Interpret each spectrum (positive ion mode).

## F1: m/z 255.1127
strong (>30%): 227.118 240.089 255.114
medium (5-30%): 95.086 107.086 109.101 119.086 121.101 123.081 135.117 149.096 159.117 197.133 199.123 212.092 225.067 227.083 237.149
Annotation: Likely formula C15H14N2O2 ([M+H]+, ion C15H15N2O2+). Retention 7.5 min.
Annotated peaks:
95.086 C7H11+
107.086 C8H11+
119.086 C9H11+
123.081 C8H11O+
159.117 C12H15+ (loss of C3N2O2)
199.123 C13H15N2+ (loss of C2O2)
225.067 C13H9N2O2+ (loss of C2H6)
227.118 C14H15N2O+ (loss of CO)
240.089 C14H12N2O2+•
255.114 precursor

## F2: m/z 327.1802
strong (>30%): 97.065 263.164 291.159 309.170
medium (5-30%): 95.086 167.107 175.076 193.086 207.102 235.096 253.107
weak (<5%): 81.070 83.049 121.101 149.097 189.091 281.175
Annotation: The ion is C17H27O6+. Retention 7.5 min.
Annotated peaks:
83.049 C5H7O+
95.086 C7H11+
97.065 C6H9O+
167.107 C10H15O2+
175.076 C11H11O2+
193.086 C11H13O3+
207.102 C12H15O3+
253.107 C13H17O5+ (loss of C4H10O)
263.164 C16H23O3+ (loss of CH2O2 + H2O)
281.175 C16H25O4+ (loss of CH2O2)
291.159 C17H23O4+ (loss of 2 H2O)
309.170 C17H25O5+ (loss of H2O)

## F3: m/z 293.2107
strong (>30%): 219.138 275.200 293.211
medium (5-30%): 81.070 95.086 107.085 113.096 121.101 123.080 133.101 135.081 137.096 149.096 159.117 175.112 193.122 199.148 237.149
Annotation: The ion is C18H29O3+. Retention 8.5 min.
Annotated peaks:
81.070 C6H9+
95.086 C7H11+
107.085 C8H11+
113.096 C7H13O+
121.101 C9H13+
123.080 C8H11O+
133.101 C10H13+
135.081 C9H11O+
137.096 C9H13O+
149.096 C10H13O+
159.117 C12H15+
175.112 C12H15O+
193.122 C12H17O2+
199.148 C15H19+ (loss of C3H10O3)
219.138 C14H19O2+ (loss of C4H10O)
237.149 C14H21O3+ (loss of C4H8)
275.200 C18H27O2+ (loss of H2O)
293.211 precursor

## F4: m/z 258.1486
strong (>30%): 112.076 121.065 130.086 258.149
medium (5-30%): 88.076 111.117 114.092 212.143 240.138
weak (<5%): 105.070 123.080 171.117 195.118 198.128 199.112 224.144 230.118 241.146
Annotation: The ion is C16H20NO2+. Retention 8.2 min.
Annotated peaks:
88.076 C4H10NO+
105.070 C8H9+
111.117 C8H15+
112.076 C6H10NO+
114.092 C6H12NO+
121.065 C8H9O+
130.086 C6H12NO2+
171.117 C13H15+ (loss of C3H5NO2)
212.143 C15H18N+ (loss of CH2O2)
240.138 C16H18NO+ (loss of H2O)
258.149 precursor

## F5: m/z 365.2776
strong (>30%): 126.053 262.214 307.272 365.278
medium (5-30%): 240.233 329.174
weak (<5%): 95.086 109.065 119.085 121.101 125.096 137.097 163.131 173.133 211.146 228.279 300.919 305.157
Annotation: [M+Na]+ of C19H38N2O3: Lauramidopropyl betaine, CCCCCCCCCCCC(=O)NCCC[N+](C)(C)CC(=O)[O-], or an isomer much like it. Likely class: Carboxylic acids and derivatives. Retention 8.6 min.
Structure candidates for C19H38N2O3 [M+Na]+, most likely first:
Lauramidopropyl betaine, CCCCCCCCCCCC(=O)NCCC[N+](C)(C)CC(=O)[O-] (92%)
something else (8%)
Annotated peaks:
125.096 C8H13O+
126.053 C4H9NNaO2+
240.233 C15H30NO+
262.214 C15H29NNaO+
307.272 C17H36N2NaO+ (loss of C2H2O2)
365.278 precursor

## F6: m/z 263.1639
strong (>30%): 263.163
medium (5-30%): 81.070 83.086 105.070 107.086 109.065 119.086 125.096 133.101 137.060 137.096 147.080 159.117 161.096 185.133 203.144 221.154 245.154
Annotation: The ion is C16H23O3+. Retention 8.3 min.
Annotated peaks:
81.070 C6H9+
83.086 C6H11+
105.070 C8H9+
107.086 C8H11+
109.065 C7H9O+
119.086 C9H11+
125.096 C8H13O+
133.101 C10H13+
137.060 C8H9O2+
137.096 C9H13O+
147.080 C10H11O+
159.117 C12H15+
161.096 C11H13O+
185.133 C14H17+ (loss of C2H6O3)
221.154 C14H21O2+ (loss of C2H2O)
245.154 C16H21O2+ (loss of H2O)
263.163 precursor

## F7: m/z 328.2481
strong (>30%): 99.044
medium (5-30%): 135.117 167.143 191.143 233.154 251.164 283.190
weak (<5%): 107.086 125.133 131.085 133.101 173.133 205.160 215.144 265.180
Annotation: Precursor ion composition C18H34NO4+; no structure assigned. Retention 8.2 min.
Annotated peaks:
99.044 C5H7O2+
133.101 C10H13+
135.117 C10H15+
167.143 C11H19O+
173.133 C13H17+
233.154 C15H21O2+ (loss of C3H13NO2)
251.164 C15H23O3+ (loss of C3H11NO)
283.190 C16H27O4+ (loss of C2H7N)

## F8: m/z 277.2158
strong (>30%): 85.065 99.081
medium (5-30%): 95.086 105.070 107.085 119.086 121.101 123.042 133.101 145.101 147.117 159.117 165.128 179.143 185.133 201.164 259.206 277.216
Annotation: The ion is C18H29O2+. Retention 8.2 min.
Annotated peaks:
85.065 C5H9O+
95.086 C7H11+
99.081 C6H11O+
105.070 C8H9+
107.085 C8H11+
119.086 C9H11+
121.101 C9H13+
133.101 C10H13+
145.101 C11H13+
147.117 C11H15+
159.117 C12H15+
165.128 C11H17O+
179.143 C12H19O+ (loss of C6H10O)
201.164 C15H21+ (loss of C3H8O2)
259.206 C18H27O+ (loss of H2O)
277.216 precursor

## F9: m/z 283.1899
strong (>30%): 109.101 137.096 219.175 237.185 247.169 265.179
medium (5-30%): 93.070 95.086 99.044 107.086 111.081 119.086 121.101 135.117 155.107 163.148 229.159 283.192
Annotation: The ion is C16H27O4+. Retention 8.6 min.
Annotated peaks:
93.070 C7H9+
95.086 C7H11+
99.044 C5H7O2+
107.086 C8H11+
109.101 C8H13+
111.081 C7H11O+
119.086 C9H11+
121.101 C9H13+
135.117 C10H15+
137.096 C9H13O+
155.107 C9H15O2+
163.148 C12H19+
219.175 C15H23O+ (loss of CH2O2 + H2O)
229.159 C16H21O+ (loss of 3 H2O)
237.185 C15H25O2+ (loss of CH2O2)
247.169 C16H23O2+ (loss of 2 H2O)
265.179 C16H25O3+ (loss of H2O)
283.192 precursor

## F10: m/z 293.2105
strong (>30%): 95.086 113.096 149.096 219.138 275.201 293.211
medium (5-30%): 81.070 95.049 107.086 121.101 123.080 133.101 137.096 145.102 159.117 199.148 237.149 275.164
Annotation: The ion is C18H29O3+. Retention 8.0 min.
Annotated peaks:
81.070 C6H9+
95.049 C6H7O+
95.086 C7H11+
107.086 C8H11+
113.096 C7H13O+
121.101 C9H13+
123.080 C8H11O+
133.101 C10H13+
137.096 C9H13O+
145.102 C11H13+
149.096 C10H13O+
159.117 C12H15+
199.148 C15H19+ (loss of C3H10O3)
219.138 C14H19O2+ (loss of C4H10O)
237.149 C14H21O3+ (loss of C4H8)
275.201 C18H27O2+ (loss of H2O)
293.211 precursor

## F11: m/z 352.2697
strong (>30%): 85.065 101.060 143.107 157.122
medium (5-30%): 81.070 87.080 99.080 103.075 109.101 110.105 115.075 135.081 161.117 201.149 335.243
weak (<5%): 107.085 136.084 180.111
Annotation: Likely formula C17H34O6 ([M+NH4]+, ion C17H38NO6+). Likely class: Organooxygen compounds. Retention 7.4 min.
Annotated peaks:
81.070 C6H9+
85.065 C5H9O+
87.080 C5H11O+
99.080 C6H11O+
101.060 C5H9O2+
103.075 C5H11O2+
107.085 C8H11+
109.101 C8H13+
115.075 C6H11O2+
135.081 C9H11O+
143.107 C8H15O2+
157.122 C9H17O2+
161.117 C8H17O3+
335.243 C17H35O6+ (loss of NH3)

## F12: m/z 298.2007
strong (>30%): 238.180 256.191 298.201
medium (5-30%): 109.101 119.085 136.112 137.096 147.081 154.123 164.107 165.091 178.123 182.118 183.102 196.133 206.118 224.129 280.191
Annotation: Ion formula probably C16H28NO4+. Retention 8.5 min.
Annotated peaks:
109.101 C8H13+
119.085 C9H11+
136.112 C9H14N+
137.096 C9H13O+
147.081 C10H11O+
154.123 C9H16NO+
164.107 C10H14NO+
165.091 C10H13O2+
178.123 C11H16NO+
182.118 C10H16NO2+
183.102 C10H15O3+
196.133 C11H18NO2+
224.129 C12H18NO3+ (loss of C4H10O)
238.180 C14H24NO2+ (loss of C2H4O2)
256.191 C14H26NO3+ (loss of C2H2O)
280.191 C16H26NO3+ (loss of H2O)
298.201 precursor

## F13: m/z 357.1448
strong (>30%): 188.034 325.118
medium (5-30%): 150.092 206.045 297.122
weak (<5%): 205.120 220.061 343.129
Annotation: Ion formula probably C19H21N2O5+. Retention 8.3 min.
Annotated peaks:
150.092 C9H12NO+
188.034 C10H6NO3+
206.045 C10H8NO4+
220.061 C11H10NO4+
297.122 C17H17N2O3+ (loss of C2H4O2)
325.118 C18H17N2O4+ (loss of CH4O)
343.129 C18H19N2O5+ (loss of CH2)

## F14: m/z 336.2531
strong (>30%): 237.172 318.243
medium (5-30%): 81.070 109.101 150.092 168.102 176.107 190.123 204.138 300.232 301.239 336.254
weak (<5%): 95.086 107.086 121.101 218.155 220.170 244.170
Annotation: Likely formula C20H33NO3 ([M+H]+, ion C20H34NO3+). Retention 8.0 min.
Structure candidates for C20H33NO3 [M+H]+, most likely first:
C=CC1(C)CC(O)C2(C)C(C)CCC3(CCC(=NO)C32)C(C)C1O (26%)
something else (74%)
Annotated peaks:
81.070 C6H9+
95.086 C7H11+
109.101 C8H13+
121.101 C9H13+
150.092 C9H12NO+
168.102 C9H14NO2+
176.107 C11H14NO+
190.123 C12H16NO+
204.138 C13H18NO+
218.155 C14H20NO+
220.170 C14H22NO+
237.172 C14H23NO2+•
300.232 C20H30NO+ (loss of 2 H2O)
318.243 C20H32NO2+ (loss of H2O)
336.254 precursor

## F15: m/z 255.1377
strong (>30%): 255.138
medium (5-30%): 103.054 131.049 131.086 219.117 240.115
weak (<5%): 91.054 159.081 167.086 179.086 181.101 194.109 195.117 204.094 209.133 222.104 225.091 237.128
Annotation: The ion is C17H19O2+. Retention 8.8 min.
Annotated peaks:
91.054 C7H7+
103.054 C8H7+
131.049 C9H7O+
131.086 C10H11+
159.081 C11H11O+ (loss of C6H8O)
167.086 C13H11+ (loss of C4H8O2)
179.086 C14H11+ (loss of C3H8O2)
181.101 C14H13+ (loss of C3H6O2)
194.109 C15H14+•
195.117 C15H15+ (loss of C2H4O2)
204.094 C16H12+•
209.133 C16H17+ (loss of CH2O2)
219.117 C17H15+ (loss of 2 H2O)
222.104 C16H14O+•
225.091 C15H13O2+ (loss of C2H6)
237.128 C17H17O+ (loss of H2O)
240.115 C16H16O2+•
255.138 precursor

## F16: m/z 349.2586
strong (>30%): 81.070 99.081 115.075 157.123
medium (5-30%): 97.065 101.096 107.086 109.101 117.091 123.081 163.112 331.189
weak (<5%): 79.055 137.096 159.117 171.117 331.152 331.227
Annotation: The ion is C18H37O6+. This ion alone may not settle the call. Retention 8.3 min.
Annotated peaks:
79.055 C6H7+
81.070 C6H9+
97.065 C6H9O+
99.081 C6H11O+
101.096 C6H13O+
107.086 C8H11+
109.101 C8H13+
115.075 C6H11O2+
117.091 C6H13O2+
123.081 C8H11O+
137.096 C9H13O+
157.123 C9H17O2+
159.117 C12H15+
163.112 C11H15O+

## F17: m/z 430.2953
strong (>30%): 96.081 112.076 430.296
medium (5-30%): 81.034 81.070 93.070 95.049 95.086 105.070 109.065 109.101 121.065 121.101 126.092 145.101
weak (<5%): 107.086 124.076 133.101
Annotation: The ion is C26H40NO4+. Retention 8.2 min.
Annotated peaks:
81.034 C5H5O+
81.070 C6H9+
93.070 C7H9+
95.049 C6H7O+
95.086 C7H11+
96.081 C6H10N+
105.070 C8H9+
107.086 C8H11+
109.065 C7H9O+
109.101 C8H13+
112.076 C6H10NO+
121.065 C8H9O+
121.101 C9H13+
124.076 C7H10NO+
126.092 C7H12NO+
133.101 C10H13+
145.101 C11H13+
430.296 precursor

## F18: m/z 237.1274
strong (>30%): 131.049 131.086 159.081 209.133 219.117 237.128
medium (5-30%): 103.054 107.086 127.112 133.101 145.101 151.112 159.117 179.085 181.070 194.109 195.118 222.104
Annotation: The ion is C17H17O+. Retention 8.9 min.
Annotated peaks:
103.054 C8H7+
107.086 C8H11+
131.049 C9H7O+
131.086 C10H11+
133.101 C10H13+
145.101 C11H13+ (loss of C6H4O)
159.081 C11H11O+ (loss of C6H6)
179.085 C14H11+ (loss of C3H6O)
194.109 C15H14+•
195.118 C15H15+ (loss of C2H2O)
209.133 C16H17+ (loss of CO)
219.117 C17H15+ (loss of H2O)
222.104 C16H14O+•
237.128 precursor

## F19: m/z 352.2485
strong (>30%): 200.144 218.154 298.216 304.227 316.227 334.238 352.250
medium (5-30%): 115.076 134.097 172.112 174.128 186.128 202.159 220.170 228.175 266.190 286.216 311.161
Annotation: The ion is C20H34NO4+. Retention 7.9 min.
Annotated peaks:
115.076 C6H11O2+
134.097 C9H12N+
172.112 C12H14N+
174.128 C12H16N+
186.128 C13H16N+
202.159 C14H20N+
218.154 C14H20NO+
220.170 C14H22NO+
266.190 C19H24N+ (loss of CH10O4)
286.216 C19H28NO+ (loss of CH6O3)
298.216 C20H28NO+ (loss of 3 H2O)
304.227 C19H30NO2+ (loss of CH4O2)
316.227 C20H30NO2+ (loss of 2 H2O)
334.238 C20H32NO3+ (loss of H2O)
352.250 precursor

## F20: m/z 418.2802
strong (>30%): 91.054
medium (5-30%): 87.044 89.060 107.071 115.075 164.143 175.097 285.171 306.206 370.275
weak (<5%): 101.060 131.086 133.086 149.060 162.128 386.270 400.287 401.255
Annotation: Likely formula C21H36O7 ([M+NH4]+, ion C21H40NO7+). Likely class: Benzene and substituted derivatives. Retention 7.6 min.
Annotated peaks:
87.044 C4H7O2+
89.060 C4H9O2+
91.054 C7H7+
101.060 C5H9O2+
107.071 C4H11O3+
115.075 C6H11O2+
131.086 C10H11+
133.086 C6H13O3+
149.060 C9H9O2+
164.143 C11H18N+
175.097 C8H15O4+
285.171 C15H25O5+
306.206 C18H28NO3+
401.255 C21H37O7+ (loss of NH3)

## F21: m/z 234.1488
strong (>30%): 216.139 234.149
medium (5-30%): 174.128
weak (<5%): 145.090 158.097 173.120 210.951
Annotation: The ion is C14H20NO2+. Retention 8.7 min.
Annotated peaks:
174.128 C12H16N+ (loss of C2H4O2)
216.139 C14H18NO+ (loss of H2O)
234.149 precursor

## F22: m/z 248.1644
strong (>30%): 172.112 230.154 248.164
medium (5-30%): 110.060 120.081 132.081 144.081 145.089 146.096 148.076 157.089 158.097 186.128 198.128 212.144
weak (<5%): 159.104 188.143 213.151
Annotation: Likely formula C15H21NO2 ([M+H]+, ion C15H22NO2+). Retention 8.0 min.
Annotated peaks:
110.060 C6H8NO+
120.081 C8H10N+
132.081 C9H10N+
144.081 C10H10N+
146.096 C10H12N+
148.076 C9H10NO+
158.097 C11H12N+ (loss of C4H10O2)
172.112 C12H14N+ (loss of C3H8O2)
186.128 C13H16N+ (loss of C2H6O2)
188.143 C13H18N+ (loss of C2H4O2)
198.128 C14H16N+ (loss of CH6O2)
212.144 C15H18N+ (loss of 2 H2O)
230.154 C15H20NO+ (loss of H2O)
248.164 precursor

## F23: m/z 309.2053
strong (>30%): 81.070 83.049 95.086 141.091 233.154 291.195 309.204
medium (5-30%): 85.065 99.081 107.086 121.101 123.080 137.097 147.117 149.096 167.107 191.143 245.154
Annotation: No annotation. Retention 7.6 min.

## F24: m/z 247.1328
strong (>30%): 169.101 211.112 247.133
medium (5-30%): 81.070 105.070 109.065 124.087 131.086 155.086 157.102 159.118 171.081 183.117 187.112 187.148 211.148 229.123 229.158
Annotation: The ion is C15H19O3+. Retention 8.6 min.
Annotated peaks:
81.070 C6H9+
105.070 C8H9+
109.065 C7H9O+
131.086 C10H11+
155.086 C12H11+ (loss of C3H8O3)
157.102 C12H13+ (loss of C3H6O3)
159.118 C12H15+ (loss of C3H4O3)
169.101 C13H13+ (loss of C2H6O3)
171.081 C12H11O+ (loss of C3H8O2)
183.117 C14H15+ (loss of CH2O2 + H2O)
187.112 C13H15O+ (loss of C2H4O2)
211.112 C15H15O+ (loss of 2 H2O)
229.123 C15H17O2+ (loss of H2O)
247.133 precursor

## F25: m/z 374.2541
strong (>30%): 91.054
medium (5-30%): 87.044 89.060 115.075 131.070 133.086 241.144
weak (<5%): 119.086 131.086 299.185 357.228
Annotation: The ion is C19H36NO6+. Likely class: Benzene and substituted derivatives. Retention 7.5 min.
Annotated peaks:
87.044 C4H7O2+
89.060 C4H9O2+
91.054 C7H7+
115.075 C6H11O2+
131.070 C6H11O3+
131.086 C10H11+
133.086 C6H13O3+
241.144 C13H21O4+
299.185 C16H27O5+ (loss of C3H9NO)
357.228 C19H33O6+ (loss of NH3)

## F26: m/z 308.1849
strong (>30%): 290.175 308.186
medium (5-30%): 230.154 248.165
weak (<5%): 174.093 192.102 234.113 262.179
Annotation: Likely formula C17H25NO4 ([M+H]+, ion C17H26NO4+). Retention 8.2 min.
Annotated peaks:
230.154 C15H20NO+ (loss of C2H6O3)
248.165 C15H22NO2+ (loss of C2H4O2)
262.179 C16H24NO2+ (loss of CH2O2)
290.175 C17H24NO3+ (loss of H2O)
308.186 precursor

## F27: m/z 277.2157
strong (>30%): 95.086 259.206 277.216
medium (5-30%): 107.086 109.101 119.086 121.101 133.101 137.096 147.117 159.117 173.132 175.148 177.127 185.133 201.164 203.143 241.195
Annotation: The ion is C18H29O2+. Retention 8.8 min.
Annotated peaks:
95.086 C7H11+
107.086 C8H11+
109.101 C8H13+
119.086 C9H11+
121.101 C9H13+
133.101 C10H13+
137.096 C9H13O+
147.117 C11H15+
159.117 C12H15+
173.132 C13H17+
175.148 C13H19+
177.127 C12H17O+
201.164 C15H21+ (loss of C3H8O2)
203.143 C14H19O+ (loss of C4H10O)
241.195 C18H25+ (loss of 2 H2O)
259.206 C18H27O+ (loss of H2O)
277.216 precursor

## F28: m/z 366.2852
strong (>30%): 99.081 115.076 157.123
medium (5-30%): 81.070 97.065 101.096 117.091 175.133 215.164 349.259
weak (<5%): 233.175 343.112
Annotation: Likely formula C18H36O6 ([M+NH4]+, ion C18H40NO6+). Retention 8.3 min.
Structure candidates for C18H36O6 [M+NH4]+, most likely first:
C=CCOCC(C)OCC(C)OCC(C)OCC(C)OCC(C)O (17%)
CC1COC(C)COC(C)COC(C)COC(C)COC(C)CO1 (11%)
1,5,9,13,17,21-hexaoxacyclotetracosane, C1COCCCOCCCOCCCOCCCOCCCOC1 (7%)
C=CCOC(C)COC(C)COC(C)COC(C)COC(C)CO (4%)
something else (61%)
Annotated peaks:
81.070 C6H9+
97.065 C6H9O+
99.081 C6H11O+
101.096 C6H13O+
115.076 C6H11O2+
117.091 C6H13O2+
157.123 C9H17O2+
175.133 C9H19O3+
349.259 C18H37O6+ (loss of NH3)

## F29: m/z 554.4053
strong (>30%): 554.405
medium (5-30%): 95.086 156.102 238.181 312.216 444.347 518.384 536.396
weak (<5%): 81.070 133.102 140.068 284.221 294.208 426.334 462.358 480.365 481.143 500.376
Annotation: The ion is C31H56NO7+. Retention 8.4 min.
Annotated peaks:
81.070 C6H9+
95.086 C7H11+
156.102 C8H14NO2+
238.181 C14H24NO2+
284.221 C16H30NO3+
294.208 C17H28NO3+
312.216 C17H30NO4+
444.347 C28H46NO3+
462.358 C28H48NO4+ (loss of C3H8O3)
518.384 C31H52NO5+ (loss of 2 H2O)
536.396 C31H54NO6+ (loss of H2O)
554.405 precursor

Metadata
Sample origin: Pseudo-nitzschia delicatissima
MS platform: Q-Exactive
Preparation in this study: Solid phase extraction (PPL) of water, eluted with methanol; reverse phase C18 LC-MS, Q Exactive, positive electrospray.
Material: culture dissolved organic matter
Extract: filtered (DOM)
Data set: Pseudonitzschia Metabolomes
